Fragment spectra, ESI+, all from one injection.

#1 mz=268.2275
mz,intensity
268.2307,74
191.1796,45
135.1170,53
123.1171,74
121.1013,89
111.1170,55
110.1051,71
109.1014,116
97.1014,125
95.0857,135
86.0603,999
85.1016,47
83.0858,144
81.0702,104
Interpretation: The ion is C16H30NO2+. Eluted at 648 s.
Peak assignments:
  81.0702 C6H9+
  83.0858 C6H11+
  85.1016 C6H13+
  86.0603 C4H8NO+
  95.0857 C7H11+
  97.1014 C7H13+
  109.1014 C8H13+
  111.1170 C8H15+
  121.1013 C9H13+
  123.1171 C9H15+
  135.1170 C10H15+
  191.1796 C14H23+ (loss of C2H7NO2)
  268.2307 C16H30NO2+ precursor

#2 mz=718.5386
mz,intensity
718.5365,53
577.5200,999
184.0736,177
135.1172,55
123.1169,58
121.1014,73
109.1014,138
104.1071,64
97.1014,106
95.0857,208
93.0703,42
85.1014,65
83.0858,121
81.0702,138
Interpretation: The ion is C39H77NO8P+. Likely class: Glycerophospholipids. Eluted at 650 s.
Peak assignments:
  81.0702 C6H9+
  83.0858 C6H11+
  85.1014 C6H13+
  93.0703 C7H9+
  95.0857 C7H11+
  97.1014 C7H13+
  104.1071 C5H14NO+
  109.1014 C8H13+
  121.1014 C9H13+
  123.1169 C9H15+
  135.1172 C10H15+
  184.0736 C5H15NO4P+
  577.5200 C37H69O4+
  718.5365 C39H77NO8P+ precursor

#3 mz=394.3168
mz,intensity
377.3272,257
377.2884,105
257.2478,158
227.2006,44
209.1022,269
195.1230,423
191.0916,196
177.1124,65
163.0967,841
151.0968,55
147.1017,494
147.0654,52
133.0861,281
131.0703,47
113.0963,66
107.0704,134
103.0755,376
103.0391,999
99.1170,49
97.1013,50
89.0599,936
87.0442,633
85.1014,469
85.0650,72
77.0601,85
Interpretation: Ion C20H44NO6+, likely [M+NH4]+ of C20H40O6; structure open. Eluted at 651 s.
Peak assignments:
  77.0601 C3H9O2+
  85.0650 C5H9O+
  85.1014 C6H13+
  87.0442 C4H7O2+
  89.0599 C4H9O2+
  97.1013 C7H13+
  99.1170 C7H15+
  103.0391 C4H7O3+
  103.0755 C5H11O2+
  107.0704 C4H11O3+
  113.0963 C7H13O+
  131.0703 C6H11O3+
  133.0861 C6H13O3+
  147.0654 C6H11O4+
  147.1017 C7H15O3+
  151.0968 C6H15O4+
  163.0967 C7H15O4+
  177.1124 C8H17O4+
  191.0916 C8H15O5+
  195.1230 C8H19O5+
  209.1022 C8H17O6+
  257.2478 C16H33O2+
Structure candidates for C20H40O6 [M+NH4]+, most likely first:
  0.37 2-[2-[2-(2-dodecoxyethoxy)ethoxy]ethoxy]acetic acid, CCCCCCCCCCCCOCCOCCOCCOCC(=O)O
  0.63 something else

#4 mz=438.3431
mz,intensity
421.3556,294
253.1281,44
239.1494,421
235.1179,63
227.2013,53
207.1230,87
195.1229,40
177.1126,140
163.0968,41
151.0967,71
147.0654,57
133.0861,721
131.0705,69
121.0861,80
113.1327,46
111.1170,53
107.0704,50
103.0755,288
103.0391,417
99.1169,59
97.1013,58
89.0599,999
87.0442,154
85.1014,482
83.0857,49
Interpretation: Ion C22H48NO7+, likely [M+NH4]+ of C22H44O7; structure open. Eluted at 651 s.
Peak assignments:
  83.0857 C6H11+
  85.1014 C6H13+
  87.0442 C4H7O2+
  89.0599 C4H9O2+
  97.1013 C7H13+
  99.1169 C7H15+
  103.0391 C4H7O3+
  103.0755 C5H11O2+
  107.0704 C4H11O3+
  111.1170 C8H15+
  113.1327 C8H17+
  121.0861 C5H13O3+
  131.0705 C6H11O3+
  133.0861 C6H13O3+
  147.0654 C6H11O4+
  151.0967 C6H15O4+
  163.0968 C7H15O4+
  177.1126 C8H17O4+
  195.1229 C8H19O5+
  207.1230 C9H19O5+
  227.2013 C14H27O2+
  235.1179 C10H19O6+
  239.1494 C10H23O6+
  253.1281 C10H21O7+
Structure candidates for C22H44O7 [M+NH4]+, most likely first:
  0.30 3,6,9,12,15-Pentaoxaheptacosanoicacid, CCCCCCCCCCCCOCCOCCOCCOCCOCC(=O)O
  0.03 CCCCCCCCCCCCOC(=O)COCCOCCOCCOCCO (in silico)
  0.67 something else

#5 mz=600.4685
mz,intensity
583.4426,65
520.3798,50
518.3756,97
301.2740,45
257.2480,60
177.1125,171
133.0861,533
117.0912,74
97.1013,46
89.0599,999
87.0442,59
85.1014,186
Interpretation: The ion is C30H66NO10+. Likely class: Organooxygen compounds. Eluted at 652 s.
Peak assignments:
  85.1014 C6H13+
  87.0442 C4H7O2+
  89.0599 C4H9O2+
  97.1013 C7H13+
  117.0912 C6H13O2+
  133.0861 C6H13O3+
  177.1125 C8H17O4+
  257.2480 C16H33O2+
  301.2740 C18H37O3+
  583.4426 C30H63O10+ (loss of NH3)

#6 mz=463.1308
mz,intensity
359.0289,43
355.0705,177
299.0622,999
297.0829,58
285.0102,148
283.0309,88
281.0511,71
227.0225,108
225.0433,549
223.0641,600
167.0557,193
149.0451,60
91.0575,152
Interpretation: The ion is C23H22F3N2O3S+. Eluted at 654 s.
Peak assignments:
  91.0575 C4H11S+
  297.0829 C20H10FN2+
  299.0622 C16H9F2N2O2+
  355.0705 C19H10F3N2O2+

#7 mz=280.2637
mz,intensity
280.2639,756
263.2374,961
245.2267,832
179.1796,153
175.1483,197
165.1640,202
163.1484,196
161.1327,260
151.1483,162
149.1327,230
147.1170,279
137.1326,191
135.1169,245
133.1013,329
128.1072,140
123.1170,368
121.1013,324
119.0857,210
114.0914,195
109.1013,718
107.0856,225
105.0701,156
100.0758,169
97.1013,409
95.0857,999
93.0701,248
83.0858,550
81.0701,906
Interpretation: The ion is C18H34NO+. Likely class: Fatty Acyls. Eluted at 656 s.
Peak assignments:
  81.0701 C6H9+
  83.0858 C6H11+
  93.0701 C7H9+
  95.0857 C7H11+
  97.1013 C7H13+
  100.0758 C5H10NO+
  105.0701 C8H9+
  107.0856 C8H11+
  109.1013 C8H13+
  114.0914 C6H12NO+
  119.0857 C9H11+
  121.1013 C9H13+
  123.1170 C9H15+
  128.1072 C7H14NO+
  133.1013 C10H13+
  135.1169 C10H15+
  137.1326 C10H17+
  147.1170 C11H15+
  149.1327 C11H17+
  151.1483 C11H19+
  163.1484 C12H19+
  165.1640 C12H21+
  179.1796 C13H23+
  245.2267 C18H29+ (loss of H2O + NH3)
  263.2374 C18H31O+ (loss of NH3)
  280.2639 C18H34NO+ precursor

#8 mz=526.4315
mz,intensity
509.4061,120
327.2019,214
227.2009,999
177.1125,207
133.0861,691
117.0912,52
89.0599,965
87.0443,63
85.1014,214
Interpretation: Ion C27H60NO8+, likely [M+NH4]+ of C27H56O8; structure open. Likely class: Organooxygen compounds. Eluted at 658 s.
Peak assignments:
  85.1014 C6H13+
  87.0443 C4H7O2+
  117.0912 C6H13O2+
  227.2009 C14H27O2+
  327.2019 C14H31O8+
  509.4061 C27H57O8+ (loss of NH3)
Structure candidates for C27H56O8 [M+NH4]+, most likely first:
  0.45 CCCCCCCCCCCCCOCCOCCOCCOCCOCCOCCOCCO
  0.06 CC(C)CCCCCCCCCCOCCOCCOCCOCCOCCOCCOCCO
  0.49 something else

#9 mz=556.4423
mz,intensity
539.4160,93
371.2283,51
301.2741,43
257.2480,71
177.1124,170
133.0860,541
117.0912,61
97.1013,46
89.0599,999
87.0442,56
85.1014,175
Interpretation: The ion is C28H62NO9+. Likely class: Organooxygen compounds. Eluted at 660 s.
Peak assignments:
  85.1014 C6H13+
  87.0442 C4H7O2+
  89.0599 C4H9O2+
  97.1013 C7H13+
  117.0912 C6H13O2+
  133.0860 C6H13O3+
  177.1124 C8H17O4+
  257.2480 C16H33O2+
  301.2741 C18H37O3+
  371.2283 C16H35O9+
  539.4160 C28H59O9+ (loss of NH3)

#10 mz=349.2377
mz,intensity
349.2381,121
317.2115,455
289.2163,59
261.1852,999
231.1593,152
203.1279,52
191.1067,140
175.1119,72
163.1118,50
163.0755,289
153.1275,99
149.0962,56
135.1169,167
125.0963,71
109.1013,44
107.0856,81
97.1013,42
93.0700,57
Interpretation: Ion C21H33O4+, likely [M+H]+ of C21H32O4; structure open. Eluted at 661 s.
Peak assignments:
  93.0700 C7H9+
  97.1013 C7H13+
  107.0856 C8H11+
  109.1013 C8H13+
  125.0963 C8H13O+
  135.1169 C10H15+
  149.0962 C10H13O+
  153.1275 C10H17O+
  163.0755 C10H11O2+
  163.1118 C11H15O+
  175.1119 C12H15O+
  191.1067 C12H15O2+
  203.1279 C10H19O4+
  231.1593 C12H23O4+
  261.1852 C17H25O2+ (loss of C4H8O2)
  289.2163 C19H29O2+ (loss of C2H4O2)
  317.2115 C20H29O3+ (loss of CH4O)
  349.2381 C21H33O4+ precursor

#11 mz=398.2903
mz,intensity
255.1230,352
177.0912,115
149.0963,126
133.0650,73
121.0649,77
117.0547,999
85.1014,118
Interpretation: The ion is C22H40NO5+. Likely class: Phenol ethers. Eluted at 662 s.
Peak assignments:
  85.1014 C6H13+
  117.0547 C5H9O3+
  121.0649 C8H9O+
  133.0650 C9H9O+
  149.0963 C10H13O+
  177.0912 C11H13O2+
  255.1230 C13H19O5+

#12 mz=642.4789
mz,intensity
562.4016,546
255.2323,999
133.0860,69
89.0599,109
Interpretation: Ion C32H68NO11+, likely [M+NH4]+ of C32H64O11; structure open. Eluted at 662 s.
Peak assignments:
  89.0599 C4H9O2+
  133.0860 C6H13O3+
  255.2323 C16H31O2+
Structure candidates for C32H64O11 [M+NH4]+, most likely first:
  0.43 CCCCCCCCCCCCCC(=O)OCCOCCOCCOCCOCCOCCOCCOCCOCCO
  0.57 something else

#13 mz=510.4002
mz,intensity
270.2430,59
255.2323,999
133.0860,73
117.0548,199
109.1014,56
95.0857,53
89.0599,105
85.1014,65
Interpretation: Ion C26H56NO8+, likely [M+NH4]+ of C26H52O8; structure open. Eluted at 665 s.
Peak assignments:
  85.1014 C6H13+
  89.0599 C4H9O2+
  95.0857 C7H11+
  109.1014 C8H13+
  117.0548 C5H9O3+
  133.0860 C6H13O3+
  255.2323 C16H31O2+
  270.2430 C16H32NO2+
Structure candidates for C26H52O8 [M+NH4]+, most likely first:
  0.10 CCCCCCCCCCCCCC(=O)OCCOCCOCCOCCOCCOCCO
  0.90 something else

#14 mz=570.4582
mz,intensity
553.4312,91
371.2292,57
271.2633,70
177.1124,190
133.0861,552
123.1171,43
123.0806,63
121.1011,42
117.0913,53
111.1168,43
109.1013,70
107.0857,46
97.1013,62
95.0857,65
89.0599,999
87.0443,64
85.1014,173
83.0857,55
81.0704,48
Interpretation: Ion C29H64NO9+, likely [M+NH4]+ of C29H60O9; structure open. Likely class: Organooxygen compounds. Eluted at 666 s.
Peak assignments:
  81.0704 C6H9+
  83.0857 C6H11+
  85.1014 C6H13+
  87.0443 C4H7O2+
  89.0599 C4H9O2+
  95.0857 C7H11+
  97.1013 C7H13+
  107.0857 C8H11+
  109.1013 C8H13+
  111.1168 C8H15+
  117.0913 C6H13O2+
  121.1011 C9H13+
  123.0806 C8H11O+
  123.1171 C9H15+
  133.0861 C6H13O3+
  177.1124 C8H17O4+
  271.2633 C17H35O2+
  371.2292 C16H35O9+
  553.4312 C29H61O9+ (loss of NH3)
Structure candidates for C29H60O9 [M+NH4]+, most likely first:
  0.30 CCCCCCCCCCCCCOCCOCCOCCOCCOCCOCCOCCOCCO
  0.07 CC(C)CCCCCCCCCCOCCOCCOCCOCCOCCOCCOCCOCCO
  0.63 something else

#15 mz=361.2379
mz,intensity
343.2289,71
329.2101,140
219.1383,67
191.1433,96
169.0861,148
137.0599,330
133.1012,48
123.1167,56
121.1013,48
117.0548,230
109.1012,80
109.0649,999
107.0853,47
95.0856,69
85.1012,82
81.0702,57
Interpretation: The ion is C22H33O4+. Eluted at 669 s.
Peak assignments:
  81.0702 C6H9+
  85.1012 C6H13+
  95.0856 C7H11+
  107.0853 C8H11+
  109.0649 C7H9O+
  109.1012 C8H13+
  117.0548 C5H9O3+
  121.1013 C9H13+
  123.1167 C9H15+
  133.1012 C10H13+
  137.0599 C8H9O2+
  169.0861 C9H13O3+
  191.1433 C13H19O+
  219.1383 C14H19O2+

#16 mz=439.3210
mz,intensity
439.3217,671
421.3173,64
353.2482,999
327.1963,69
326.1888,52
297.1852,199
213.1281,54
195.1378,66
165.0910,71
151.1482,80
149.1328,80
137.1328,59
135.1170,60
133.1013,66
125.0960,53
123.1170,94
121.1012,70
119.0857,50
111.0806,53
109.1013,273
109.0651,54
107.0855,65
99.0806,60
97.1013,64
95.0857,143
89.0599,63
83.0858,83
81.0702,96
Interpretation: Ion formula probably C29H43O3+. Eluted at 671 s.
Peak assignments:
  81.0702 C6H9+
  83.0858 C6H11+
  95.0857 C7H11+
  97.1013 C7H13+
  99.0806 C6H11O+
  107.0855 C8H11+
  109.0651 C7H9O+
  109.1013 C8H13+
  111.0806 C7H11O+
  119.0857 C9H11+
  121.1012 C9H13+
  123.1170 C9H15+
  125.0960 C8H13O+
  133.1013 C10H13+
  135.1170 C10H15+
  137.1328 C10H17+
  149.1328 C11H17+
  151.1482 C11H19+
  165.0910 C10H13O2+
  195.1378 C12H19O2+
  213.1281 C15H17O+
  297.1852 C20H25O2+
  327.1963 C21H27O3+
  353.2482 C24H33O2+ (loss of C5H10O)
  439.3217 C29H43O3+ precursor

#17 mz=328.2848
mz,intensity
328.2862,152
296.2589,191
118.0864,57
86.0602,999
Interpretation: The ion is C19H38NO3+. Eluted at 672 s.
Peak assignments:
  86.0602 C4H8NO+
  118.0864 C5H12NO2+
  296.2589 C18H34NO2+ (loss of CH4O)
  328.2862 C19H38NO3+ precursor

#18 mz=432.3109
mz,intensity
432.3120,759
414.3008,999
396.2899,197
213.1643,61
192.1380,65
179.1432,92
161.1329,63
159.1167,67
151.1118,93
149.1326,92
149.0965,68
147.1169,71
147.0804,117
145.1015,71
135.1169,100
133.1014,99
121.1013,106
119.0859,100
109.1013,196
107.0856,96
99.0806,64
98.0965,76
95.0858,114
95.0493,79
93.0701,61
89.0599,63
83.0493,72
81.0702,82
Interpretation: The ion is C26H42NO4+. Eluted at 672 s.
Peak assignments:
  81.0702 C6H9+
  83.0493 C5H7O+
  93.0701 C7H9+
  95.0493 C6H7O+
  95.0858 C7H11+
  98.0965 C6H12N+
  99.0806 C6H11O+
  107.0856 C8H11+
  109.1013 C8H13+
  119.0859 C9H11+
  121.1013 C9H13+
  133.1014 C10H13+
  135.1169 C10H15+
  145.1015 C11H13+
  147.0804 C10H11O+
  147.1169 C11H15+
  149.0965 C10H13O+
  149.1326 C11H17+
  151.1118 C10H15O+
  159.1167 C12H15+
  161.1329 C12H17+
  179.1432 C12H19O+
  192.1380 C12H18NO+
  213.1643 C16H21+
  396.2899 C26H38NO2+ (loss of 2 H2O)
  414.3008 C26H40NO3+ (loss of H2O)
  432.3120 C26H42NO4+ precursor

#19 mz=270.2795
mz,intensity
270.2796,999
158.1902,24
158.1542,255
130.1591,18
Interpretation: The ion is C17H36NO+. Eluted at 674 s.
Peak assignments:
  130.1591 C8H20N+
  158.1542 C9H20NO+
  158.1902 C10H24N+
  270.2796 C17H36NO+ precursor
Structure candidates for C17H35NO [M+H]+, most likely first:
  0.21 N-octylnonanamide, CCCCCCCCNC(=O)CCCCCCCC
  0.79 something else

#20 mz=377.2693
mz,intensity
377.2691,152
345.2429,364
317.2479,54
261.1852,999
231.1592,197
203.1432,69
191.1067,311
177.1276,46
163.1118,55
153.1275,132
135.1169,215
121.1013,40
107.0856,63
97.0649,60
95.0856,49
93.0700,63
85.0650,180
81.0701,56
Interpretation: The ion is C23H37O4+. Eluted at 677 s.
Peak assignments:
  81.0701 C6H9+
  85.0650 C5H9O+
  93.0700 C7H9+
  95.0856 C7H11+
  97.0649 C6H9O+
  107.0856 C8H11+
  121.1013 C9H13+
  135.1169 C10H15+
  153.1275 C10H17O+
  163.1118 C11H15O+
  177.1276 C12H17O+
  191.1067 C12H15O2+
  203.1432 C14H19O+
  231.1592 C12H23O4+
  261.1852 C17H25O2+
  317.2479 C21H33O2+ (loss of C2H4O2)
  345.2429 C22H33O3+ (loss of CH4O)
  377.2691 C23H37O4+ precursor

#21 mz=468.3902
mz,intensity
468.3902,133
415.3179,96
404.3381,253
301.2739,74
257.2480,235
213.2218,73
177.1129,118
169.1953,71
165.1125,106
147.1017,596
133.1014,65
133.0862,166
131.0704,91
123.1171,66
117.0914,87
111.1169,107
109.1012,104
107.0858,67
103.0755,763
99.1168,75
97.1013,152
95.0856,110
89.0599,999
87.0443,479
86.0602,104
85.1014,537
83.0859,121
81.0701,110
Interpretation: The ion is C24H54NO7+. Eluted at 677 s.
Peak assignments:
  81.0701 C6H9+
  83.0859 C6H11+
  85.1014 C6H13+
  87.0443 C4H7O2+
  95.0856 C7H11+
  97.1013 C7H13+
  99.1168 C7H15+
  103.0755 C5H11O2+
  107.0858 C8H11+
  109.1012 C8H13+
  111.1169 C8H15+
  117.0914 C6H13O2+
  123.1171 C9H15+
  131.0704 C6H11O3+
  133.1014 C10H13+
  147.1017 C7H15O3+
  165.1125 C7H17O4+
  169.1953 C12H25+
  213.2218 C14H29O+
  257.2480 C16H33O2+
  404.3381 C22H46NO5+ (loss of C2H8O2)
  468.3902 C24H54NO7+ precursor

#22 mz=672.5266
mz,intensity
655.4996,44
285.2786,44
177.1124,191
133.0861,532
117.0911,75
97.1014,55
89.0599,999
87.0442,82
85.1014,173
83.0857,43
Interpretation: Ion C34H74NO11+, likely [M+NH4]+ of C34H70O11; structure open. Likely class: Organooxygen compounds. Eluted at 677 s.
Peak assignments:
  83.0857 C6H11+
  85.1014 C6H13+
  87.0442 C4H7O2+
  89.0599 C4H9O2+
  97.1014 C7H13+
  117.0911 C6H13O2+
  133.0861 C6H13O3+
  177.1124 C8H17O4+
  285.2786 C18H37O2+
  655.4996 C34H71O11+ (loss of NH3)
Structure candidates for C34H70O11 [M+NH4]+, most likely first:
  0.50 CCCCCCCCCCCCCCOCCOCCOCCOCCOCCOCCOCCOCCOCCOCCO
  0.50 something else

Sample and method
Source given for the study: environmental samples
MS platform: Q Exactive
Study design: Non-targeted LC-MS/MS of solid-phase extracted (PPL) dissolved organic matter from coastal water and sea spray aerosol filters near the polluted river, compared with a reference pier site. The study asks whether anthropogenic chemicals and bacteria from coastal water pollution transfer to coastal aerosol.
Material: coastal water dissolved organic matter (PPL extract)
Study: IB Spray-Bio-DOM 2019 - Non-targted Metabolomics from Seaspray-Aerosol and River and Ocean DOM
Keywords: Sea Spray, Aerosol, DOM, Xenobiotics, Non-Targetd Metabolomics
